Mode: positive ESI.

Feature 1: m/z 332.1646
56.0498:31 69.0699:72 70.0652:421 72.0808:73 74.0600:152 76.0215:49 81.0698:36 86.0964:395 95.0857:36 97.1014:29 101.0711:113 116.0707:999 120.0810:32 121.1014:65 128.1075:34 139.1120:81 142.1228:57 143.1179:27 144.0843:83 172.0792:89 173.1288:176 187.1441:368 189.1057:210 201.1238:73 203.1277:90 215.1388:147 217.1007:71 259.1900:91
Ion C14H26N3O4S+, likely [M+H]+ of C14H25N3O4S; structure open. (p = 0.97). Eluted at 3.7 min.
Assigned peaks: 69.0699 = C5H9+ | 70.0652 = C4H8N+ | 72.0808 = C4H10N+ | 74.0600 = C3H8NO+ | 76.0215 = C2H6NS+ | 86.0964 = C5H12N+ | 101.0711 = C4H9N2O+ | 116.0707 = C5H10NO2+ | 121.1014 = C9H13+ | 139.1120 = C9H15O+ (loss of C5H11N3O3S) | 142.1228 = C8H16NO+ (loss of C6H10N2O3S) | 144.0843 = C7H14NS+ (loss of C7H12N2O4) | 172.0792 = C8H14NOS+ (loss of C6H12N2O3) | 173.1288 = C8H17N2O2+ (loss of C6H9NO2S) | 187.1441 = C9H19N2O2+ (loss of C5H7NO2S) | 189.1057 = C8H17N2OS+ (loss of C6H9NO3) | 201.1238 = C9H17N2O3+ (loss of C5H9NOS) | 203.1277 = C10H19O4+ (loss of C4H7N3S) | 215.1388 = C10H19N2O3+ (loss of C4H7NOS) | 217.1007 = C9H17N2O2S+ (loss of C5H9NO2)
Chance of each structure for C14H25N3O4S [M+H]+: 0.27 Cys-Ile-Pro, CCC(C)C(NC(=O)C(N)CS)C(=O)N1CCCC1C(=O)O | 0.73 something else

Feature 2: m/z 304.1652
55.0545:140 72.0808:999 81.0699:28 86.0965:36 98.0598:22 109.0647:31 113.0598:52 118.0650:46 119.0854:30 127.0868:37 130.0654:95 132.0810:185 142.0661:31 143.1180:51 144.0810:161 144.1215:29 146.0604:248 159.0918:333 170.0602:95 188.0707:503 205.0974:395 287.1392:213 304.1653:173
Tentative: Val-trp (C16H21N3O3, [M+H]+), c1cccc2[nH]cc(CC(NC(=O)C(N)C(C)C)C(=O)O)c12, or a close isomer. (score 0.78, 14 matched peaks). Eluted at 3.8 min.
Assigned peaks: 55.0545 = C4H7+ | 72.0808 = C4H10N+ | 86.0965 = C5H12N+ | 127.0868 = C6H11N2O+ (loss of C10H11NO2) | 130.0654 = C9H8N+ (loss of C7H14N2O3) | 132.0810 = C9H10N+ (loss of C7H12N2O3) | 143.1180 = C7H15N2O+ (loss of C9H7NO2) | 144.0810 = C10H10N+ (loss of C6H12N2O3) | 146.0604 = C9H8NO+ (loss of C7H14N2O2) | 159.0918 = C10H11N2+ (loss of C6H11NO3) | 170.0602 = C11H8NO+ (loss of C5H14N2O2) | 188.0707 = C11H10NO2+ (loss of C5H12N2O) | 205.0974 = C11H13N2O2+ (loss of C5H9NO) | 287.1392 = C16H19N2O3+ (loss of NH3) | 304.1653 = C16H22N3O3+ precursor

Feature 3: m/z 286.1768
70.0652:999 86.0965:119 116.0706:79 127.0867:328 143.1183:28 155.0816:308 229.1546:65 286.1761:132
Ion C13H24N3O4+, likely [M+H]+ of C13H23N3O4; structure open. (p = 0.99). Eluted at 3.5 min.
Assigned peaks: 70.0652 = C4H8N+ | 86.0965 = C5H12N+ | 116.0706 = C5H10NO2+ (loss of C8H14N2O2) | 127.0867 = C6H11N2O+ (loss of C7H13NO3) | 155.0816 = C7H11N2O2+ (loss of C6H13NO2) | 229.1546 = C11H21N2O3+ (loss of C2H3NO) | 286.1761 = C13H24N3O4+ precursor
Chance of each structure for C13H23N3O4 [M+H]+: 0.16 Gly-Pro-Ile, CCC(C)C(NC(=O)C1CCCN1C(=O)CN)C(=O)O | 0.10 Gly-Pro-Leu, CC(C)CC(NC(=O)C1CCCN1C(=O)CN)C(=O)O | 0.74 something else

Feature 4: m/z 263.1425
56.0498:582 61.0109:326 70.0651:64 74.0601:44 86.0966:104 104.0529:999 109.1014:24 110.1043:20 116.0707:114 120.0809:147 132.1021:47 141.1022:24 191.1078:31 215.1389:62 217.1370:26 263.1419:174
Ion C11H23N2O3S+, likely [M+H]+ of C11H22N2O3S; structure open. (p = 0.98). Eluted at 3.6 min.
Assigned peaks: 56.0498 = C3H6N+ | 61.0109 = C2H5S+ | 70.0651 = C4H8N+ (loss of C7H15NO3S) | 74.0601 = C3H8NO+ (loss of C8H15NO2S) | 86.0966 = C5H12N+ (loss of C6H11NO3S) | 104.0529 = C4H10NS+ (loss of C7H13NO3) | 116.0707 = C5H10NO2+ (loss of C6H13NOS) | 120.0809 = C8H10N+ (loss of C3H13NO3S) | 132.1021 = C6H14NO2+ (loss of C5H9NOS) | 215.1389 = C10H19N2O3+ (loss of CH4S) | 263.1419 = C11H23N2O3S+ precursor
Chance of each structure for C11H22N2O3S [M+H]+: 0.30 methionylisoleucine, CCC(C)C(NC(=O)C(N)CCSC)C(=O)O | 0.17 Met-Leu, CSCCC(N)C(=O)NC(CC(C)C)C(=O)O | 0.53 something else

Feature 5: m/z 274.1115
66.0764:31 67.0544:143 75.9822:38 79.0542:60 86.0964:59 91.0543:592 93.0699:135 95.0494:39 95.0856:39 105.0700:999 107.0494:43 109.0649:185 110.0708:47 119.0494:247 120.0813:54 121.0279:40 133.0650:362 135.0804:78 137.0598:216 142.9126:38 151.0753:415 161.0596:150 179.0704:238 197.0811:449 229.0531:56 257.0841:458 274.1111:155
Best ion formula, uncertain: C12H20NO4S+. (p = 0.80). Eluted at 3.6 min.
Assigned peaks: 67.0544 = C5H7+ | 79.0542 = C6H7+ (loss of C6H13NO4S) | 91.0543 = C7H7+ (loss of C5H13NO4S) | 93.0699 = C7H9+ (loss of C5H11NO4S) | 105.0700 = C8H9+ (loss of C4H11NO4S) | 107.0494 = C7H7O+ (loss of C5H13NO3S) | 109.0649 = C7H9O+ (loss of C5H11NO3S) | 119.0494 = C8H7O+ (loss of C4H13NO3S) | 133.0650 = C9H9O+ (loss of C3H11NO3S) | 135.0804 = C9H11O+ (loss of C3H9NO3S) | 137.0598 = C8H9O2+ (loss of C4H11NO2S) | 151.0753 = C9H11O2+ (loss of C3H9NO2S) | 161.0596 = C10H9O2+ (loss of C2H11NO2S) | 179.0704 = C10H11O3+ (loss of C2H9NOS) | 197.0811 = C10H13O4+ (loss of C2H7NS) | 229.0531 = C10H13O4S+ (loss of C2H7N) | 257.0841 = C12H17O4S+ (loss of NH3) | 274.1111 = C12H20NO4S+ precursor

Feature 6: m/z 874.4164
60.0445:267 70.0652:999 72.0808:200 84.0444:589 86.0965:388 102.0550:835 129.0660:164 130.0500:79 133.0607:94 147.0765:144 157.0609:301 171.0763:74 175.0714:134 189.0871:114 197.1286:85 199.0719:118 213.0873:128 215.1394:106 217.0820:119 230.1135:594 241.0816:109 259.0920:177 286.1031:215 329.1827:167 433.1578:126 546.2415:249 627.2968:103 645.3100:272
Ion C36H60N9O16+, likely [M+H]+ of C36H59N9O16; structure open. Class: Carboxylic acids and derivatives. (p = 0.92). Eluted at 3.7 min.
Assigned peaks: 60.0445 = C2H6NO+ | 70.0652 = C4H8N+ | 72.0808 = C4H10N+ | 84.0444 = C4H6NO+ | 86.0965 = C5H12N+ | 102.0550 = C4H8NO2+ | 129.0660 = C5H9N2O2+ | 130.0500 = C5H8NO3+ | 133.0607 = C4H9N2O3+ | 147.0765 = C5H11N2O3+ | 157.0609 = C6H9N2O3+ | 171.0763 = C7H11N2O3+ | 175.0714 = C6H11N2O4+ | 189.0871 = C7H13N2O4+ | 197.1286 = C10H17N2O2+ | 213.0873 = C9H13N2O4+ | 215.1394 = C10H19N2O3+ | 217.0820 = C8H13N2O5+ | 230.1135 = C9H16N3O4+ | 241.0816 = C10H13N2O5+ | 259.0920 = C10H15N2O6+ | 286.1031 = C11H16N3O6+

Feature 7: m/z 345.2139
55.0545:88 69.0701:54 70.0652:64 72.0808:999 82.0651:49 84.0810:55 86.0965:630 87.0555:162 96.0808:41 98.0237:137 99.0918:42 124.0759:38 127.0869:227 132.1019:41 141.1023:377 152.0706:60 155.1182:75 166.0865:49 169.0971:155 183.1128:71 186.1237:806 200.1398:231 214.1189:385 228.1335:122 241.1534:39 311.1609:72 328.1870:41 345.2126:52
Ion C15H29N4O5+, likely [M+H]+ of C15H28N4O5; structure open. (p = 1.00). Eluted at 3.7 min.
Assigned peaks: 55.0545 = C4H7+ | 69.0701 = C5H9+ | 70.0652 = C4H8N+ | 72.0808 = C4H10N+ | 82.0651 = C5H8N+ | 84.0810 = C5H10N+ | 86.0965 = C5H12N+ | 87.0555 = C3H7N2O+ | 96.0808 = C6H10N+ | 98.0237 = C4H4NO2+ | 99.0918 = C5H11N2+ | 127.0869 = C6H11N2O+ | 132.1019 = C6H14NO2+ | 141.1023 = C7H13N2O+ | 152.0706 = C8H10NO2+ (loss of C7H19N3O3) | 155.1182 = C8H15N2O+ (loss of C7H14N2O4) | 166.0865 = C9H12NO2+ (loss of C6H17N3O3) | 169.0971 = C8H13N2O2+ (loss of C7H16N2O3) | 183.1128 = C9H15N2O2+ (loss of C6H14N2O3) | 186.1237 = C8H16N3O2+ (loss of C7H13NO3) | 200.1398 = C9H18N3O2+ (loss of C6H11NO3) | 214.1189 = C9H16N3O3+ (loss of C6H13NO2) | 228.1335 = C10H18N3O3+ (loss of C5H11NO2) | 328.1870 = C15H26N3O5+ (loss of NH3) | 345.2126 = C15H29N4O5+ precursor
Chance of each structure for C15H28N4O5 [M+H]+: 0.11 Asn-Val-Ile, CCC(C)C(NC(=O)C(NC(=O)C(N)CC(N)=O)C(C)C)C(=O)O | 0.05 Asn-Val-Leu, CC(C)CC(NC(=O)C(NC(=O)C(N)CC(N)=O)C(C)C)C(=O)O | 0.84 something else

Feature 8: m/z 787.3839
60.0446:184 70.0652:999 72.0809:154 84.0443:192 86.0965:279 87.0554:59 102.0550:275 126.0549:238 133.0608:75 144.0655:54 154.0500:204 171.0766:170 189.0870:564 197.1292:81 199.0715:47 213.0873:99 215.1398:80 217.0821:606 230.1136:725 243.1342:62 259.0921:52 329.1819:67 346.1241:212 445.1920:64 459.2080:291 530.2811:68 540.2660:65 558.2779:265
Ion C33H55N8O14+, likely [M+H]+ of C33H54N8O14; structure open. (p = 0.92). Eluted at 3.7 min.
Assigned peaks: 60.0446 = C2H6NO+ | 70.0652 = C4H8N+ | 72.0809 = C4H10N+ | 84.0443 = C4H6NO+ | 86.0965 = C5H12N+ | 87.0554 = C3H7N2O+ | 102.0550 = C4H8NO2+ | 126.0549 = C6H8NO2+ | 133.0608 = C4H9N2O3+ | 144.0655 = C6H10NO3+ | 154.0500 = C7H8NO3+ | 171.0766 = C7H11N2O3+ | 189.0870 = C7H13N2O4+ | 197.1292 = C10H17N2O2+ | 199.0715 = C8H11N2O4+ | 213.0873 = C9H13N2O4+ | 215.1398 = C10H19N2O3+ | 217.0821 = C8H13N2O5+ | 230.1136 = C9H16N3O4+ | 243.1342 = C11H19N2O4+ | 259.0921 = C10H15N2O6+
Chance of each structure for C33H54N8O14 [M+H]+: 0.11 CCC(C)C(NC(=O)C(CCC(=O)O)NC(=O)C(CCC(=O)O)NC(=O)C(N)CO)C(=O)NC(C(=O)N1CCCC1C(=O)NC(CC(N)=O)C(=O)O)C(C)C (in silico) | 0.89 something else

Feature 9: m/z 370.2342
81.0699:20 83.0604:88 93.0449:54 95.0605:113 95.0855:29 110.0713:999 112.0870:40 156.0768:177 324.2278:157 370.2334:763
Best ion formula, uncertain: C18H32N3O5+. (p = 0.84). Eluted at 3.8 min.
Assigned peaks: 83.0604 = C4H7N2+ | 93.0449 = C5H5N2+ | 95.0605 = C5H7N2+ | 110.0713 = C5H8N3+ | 112.0870 = C5H10N3+ | 156.0768 = C6H10N3O2+ | 324.2278 = C17H30N3O3+ (loss of CH2O2) | 370.2334 = C18H32N3O5+ precursor

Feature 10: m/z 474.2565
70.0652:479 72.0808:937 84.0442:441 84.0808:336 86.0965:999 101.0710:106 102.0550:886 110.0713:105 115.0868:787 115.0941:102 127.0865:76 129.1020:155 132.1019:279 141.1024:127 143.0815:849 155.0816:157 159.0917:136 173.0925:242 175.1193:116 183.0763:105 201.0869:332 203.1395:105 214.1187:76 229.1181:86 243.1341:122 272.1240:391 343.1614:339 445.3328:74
Ion C20H36N5O8+, likely [M+H]+ of C20H35N5O8; structure open. (p = 0.94). Eluted at 3.5 min.
Assigned peaks: 70.0652 = C4H8N+ | 72.0808 = C4H10N+ | 84.0442 = C4H6NO+ | 84.0808 = C5H10N+ | 86.0965 = C5H12N+ | 101.0710 = C4H9N2O+ | 102.0550 = C4H8NO2+ | 110.0713 = C5H8N3+ | 115.0868 = C5H11N2O+ | 127.0865 = C6H11N2O+ | 129.1020 = C6H13N2O+ | 132.1019 = C6H14NO2+ | 141.1024 = C7H13N2O+ | 143.0815 = C6H11N2O2+ | 155.0816 = C7H11N2O2+ | 159.0917 = C10H11N2+ | 173.0925 = C7H13N2O3+ | 175.1193 = C6H15N4O2+ | 183.0763 = C8H11N2O3+ | 201.0869 = C8H13N2O4+ | 203.1395 = C9H19N2O3+ | 214.1187 = C9H16N3O3+ | 229.1181 = C10H17N2O4+ | 243.1341 = C11H19N2O4+ | 272.1240 = C11H18N3O5+ | 343.1614 = C14H23N4O6+ (loss of C6H13NO2)

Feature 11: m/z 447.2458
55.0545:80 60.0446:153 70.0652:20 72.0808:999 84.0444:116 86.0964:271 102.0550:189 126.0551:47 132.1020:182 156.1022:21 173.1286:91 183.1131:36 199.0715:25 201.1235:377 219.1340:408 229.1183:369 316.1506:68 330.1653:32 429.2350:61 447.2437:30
Ion C19H35N4O8+, likely [M+H]+ of C19H34N4O8; structure open. (p = 1.00). Eluted at 3.6 min.
Assigned peaks: 55.0545 = C4H7+ | 60.0446 = C2H6NO+ | 72.0808 = C4H10N+ | 84.0444 = C4H6NO+ | 86.0964 = C5H12N+ | 102.0550 = C4H8NO2+ | 126.0551 = C6H8NO2+ | 132.1020 = C6H14NO2+ | 173.1286 = C8H17N2O2+ | 201.1235 = C9H17N2O3+ | 219.1340 = C9H19N2O4+ | 229.1183 = C10H17N2O4+ | 316.1506 = C13H22N3O6+ (loss of C6H13NO2) | 429.2350 = C19H33N4O7+ (loss of H2O) | 447.2437 = C19H35N4O8+ precursor
Chance of each structure for C19H34N4O8 [M+H]+: 0.19 CC(C)CC(NC(=O)C(CO)NC(=O)C(CCC(=O)O)NC(=O)C(N)C(C)C)C(=O)O (in silico) | 0.81 something else

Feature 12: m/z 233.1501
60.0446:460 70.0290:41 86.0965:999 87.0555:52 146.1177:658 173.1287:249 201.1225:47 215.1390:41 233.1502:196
Ion C10H21N2O4+, likely [M+H]+ of C10H20N2O4; structure open. (p = 1.00). Eluted at 3.7 min.
Assigned peaks: 60.0446 = C2H6NO+ (loss of C8H15NO3) | 70.0290 = C3H4NO+ (loss of C7H17NO3) | 86.0965 = C5H12N+ (loss of C5H9NO4) | 87.0555 = C3H7N2O+ (loss of C7H14O3) | 146.1177 = C7H16NO2+ (loss of C3H5NO2) | 173.1287 = C8H17N2O2+ (loss of C2H4O2) | 201.1225 = C9H17N2O3+ (loss of CH4O) | 215.1390 = C10H19N2O3+ (loss of H2O) | 233.1502 = C10H21N2O4+ precursor
Chance of each structure for C10H20N2O4 [M+H]+: 0.12 CCC(C)C(NC(=O)C(N)CO)C(=O)OC (in silico) | 0.88 something else

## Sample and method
Source: Mus musculus
Mass spectrometer: Q Exactive
Dataset: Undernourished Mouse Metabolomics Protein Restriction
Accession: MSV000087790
